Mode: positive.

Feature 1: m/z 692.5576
strong (>30%): 184.0744
medium (5-30%): 112.0995 185.0795 200.9478 216.9217 226.0531 226.9506 279.0560 282.2794 [C18H36NO+] 310.0403 319.0337 326.7779 440.9609 522.5894
Annotation?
ether phosphatidylcholine; PC O-30:0; C38H78NO7P; [M+H]+. Retention 3.4 min.

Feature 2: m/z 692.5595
strong (>30%): 184.0735
medium (5-30%): 83.0396 95.0861 [C7H11+] 104.1428 125.0166 168.0652 [C8H10NO3+] 182.8147 185.0786 274.1925 550.5248 551.5215 638.4576 690.5258 692.5566 [C38H79NO7P+ precursor]
Identity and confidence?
Level 3: PC O-30:0 | C38H78NO7P | [M+H]+. Retention 2.0 min.

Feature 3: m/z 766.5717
strong (>30%): 184.0733
medium (5-30%): 125.0033 141.1621 146.0008 [C4H5NO3P+] 161.0985 185.0734 310.3029 395.1788 430.9087 629.5586 706.4771 707.4951 708.5020 766.5685 [C44H81NO7P+ precursor]
Which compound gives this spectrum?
Composition C44H81NO7P+; not identified further. Likely class: Glycerophospholipids. Retention 4.1 min.

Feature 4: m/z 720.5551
strong (>30%): 184.0733
medium (5-30%): 86.0979 97.0677 97.1029 100.0714 137.1277 185.0765 279.2695 [C19H35O+] 333.1837 351.1634 425.3352 441.2489 577.5161 [C37H69O4+] 681.4832
Which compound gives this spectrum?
PC 31:0, C39H78NO8P, [M+H]+; phosphatidylcholine by its class-specific fragments. Retention 2.2 min.

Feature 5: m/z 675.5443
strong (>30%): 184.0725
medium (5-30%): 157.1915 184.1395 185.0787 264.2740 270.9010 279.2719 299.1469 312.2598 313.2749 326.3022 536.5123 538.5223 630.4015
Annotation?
Level 3: SM 32:1;O2 | C37H75N2O6P | [M+H]+. Retention 1.9 min.

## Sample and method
Mass spectrometer: maXis
Method: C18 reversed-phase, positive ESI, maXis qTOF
Run type: blank
Study: Cross Sectional CF Sputum Samples
